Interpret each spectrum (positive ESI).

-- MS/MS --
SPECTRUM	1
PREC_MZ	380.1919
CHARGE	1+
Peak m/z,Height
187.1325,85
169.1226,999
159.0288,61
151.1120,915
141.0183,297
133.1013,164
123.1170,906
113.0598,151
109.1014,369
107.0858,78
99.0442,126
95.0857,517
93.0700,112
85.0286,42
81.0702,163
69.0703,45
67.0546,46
C16H30NO9+; most likely C16H26O9 as [M+NH4]+. No structure assigned. Estimated probability 0.97. Eluted at 155 s.
Peak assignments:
- 187.1325 C10H19O3+
- 169.1226 C10H17O2+
- 159.0288 C6H7O5+
- 151.1120 C10H15O+
- 141.0183 C6H5O4+
- 133.1013 C10H13+
- 123.1170 C9H15+
- 113.0598 C6H9O2+
- 109.1014 C8H13+
- 107.0858 C8H11+
- 99.0442 C5H7O2+
- 95.0857 C7H11+
- 93.0700 C7H9+
- 85.0286 C4H5O2+
- 81.0702 C6H9+
- 69.0703 C5H9+
- 67.0546 C5H7+

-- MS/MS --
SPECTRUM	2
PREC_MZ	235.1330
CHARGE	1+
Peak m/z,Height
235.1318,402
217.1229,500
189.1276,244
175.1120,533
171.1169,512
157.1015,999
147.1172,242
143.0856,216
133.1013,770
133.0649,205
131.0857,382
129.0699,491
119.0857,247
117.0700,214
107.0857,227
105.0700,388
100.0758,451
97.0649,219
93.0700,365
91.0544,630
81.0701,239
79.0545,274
The ion is C14H19O3+. Estimated probability 1.00. Eluted at 155 s.
Peak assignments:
- 235.1318 C14H19O3+ (precursor)
- 217.1229 C14H17O2+
- 189.1276 C13H17O+
- 175.1120 C12H15O+
- 171.1169 C13H15+
- 157.1015 C12H13+
- 147.1172 C11H15+
- 143.0856 C11H11+
- 133.1013 C10H13+
- 133.0649 C9H9O+
- 131.0857 C10H11+
- 129.0699 C10H9+
- 119.0857 C9H11+
- 117.0700 C9H9+
- 107.0857 C8H11+
- 105.0700 C8H9+
- 97.0649 C6H9O+
- 93.0700 C7H9+
- 91.0544 C7H7+
- 81.0701 C6H9+
- 79.0545 C6H7+

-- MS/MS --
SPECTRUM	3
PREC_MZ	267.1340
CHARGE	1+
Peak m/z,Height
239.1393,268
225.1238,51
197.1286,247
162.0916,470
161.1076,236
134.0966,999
The ion is C13H19N2O4+. Class: Carboxylic acids and derivatives. Estimated probability 0.98. Eluted at 153 s.
Peak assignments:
- 239.1393 C12H19N2O3+
- 225.1238 C11H17N2O3+
- 197.1286 C10H17N2O2+
- 162.0916 C10H12NO+
- 161.1076 C10H13N2+
- 134.0966 C9H12N+

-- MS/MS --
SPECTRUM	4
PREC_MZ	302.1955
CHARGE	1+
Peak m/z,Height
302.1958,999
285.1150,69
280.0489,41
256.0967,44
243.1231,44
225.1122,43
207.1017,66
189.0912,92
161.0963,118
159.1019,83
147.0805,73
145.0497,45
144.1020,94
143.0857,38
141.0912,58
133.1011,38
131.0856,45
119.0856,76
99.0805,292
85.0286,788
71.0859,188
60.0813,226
CAR 8:1;O, C15H27NO5, [M+H]+; acylcarnitine by its class-specific fragments. Eluted at 156 s.
Peak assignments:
- 302.1958 C15H28NO5+ (precursor)
- 243.1231 C12H19O5+
- 225.1122 C12H17O4+
- 207.1017 C12H15O3+
- 189.0912 C12H13O2+
- 161.0963 C11H13O+
- 159.1019 C8H15O3+
- 147.0805 C10H11O+
- 145.0497 C6H9O4+
- 144.1020 C7H14NO2+
- 143.0857 C11H11+
- 141.0912 C8H13O2+
- 133.1011 C10H13+
- 131.0856 C10H11+
- 119.0856 C9H11+
- 99.0805 C6H11O+
- 85.0286 C4H5O2+
- 71.0859 C5H11+
- 60.0813 C3H10N+

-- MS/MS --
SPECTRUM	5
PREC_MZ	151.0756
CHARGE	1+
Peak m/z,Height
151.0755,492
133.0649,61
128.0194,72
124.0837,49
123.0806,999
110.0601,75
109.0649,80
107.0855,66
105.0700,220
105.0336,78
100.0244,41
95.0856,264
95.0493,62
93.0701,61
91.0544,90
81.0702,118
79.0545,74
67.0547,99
The ion is C9H11O2+. Estimated probability 1.00. Eluted at 154 s.
Peak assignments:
- 151.0755 C9H11O2+ (precursor)
- 133.0649 C9H9O+
- 123.0806 C8H11O+
- 109.0649 C7H9O+
- 107.0855 C8H11+
- 105.0700 C8H9+
- 105.0336 C7H5O+
- 95.0856 C7H11+
- 95.0493 C6H7O+
- 93.0701 C7H9+
- 91.0544 C7H7+
- 81.0702 C6H9+
- 79.0545 C6H7+
- 67.0547 C5H7+

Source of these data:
Species: Homo sapiens
MS platform: Q Exactive
Material: urine
Extract: methanol
Clinical group: healthy
Method: C18 positive ESI, Q Exactive
Study: Amerindians UrbanizationGradient
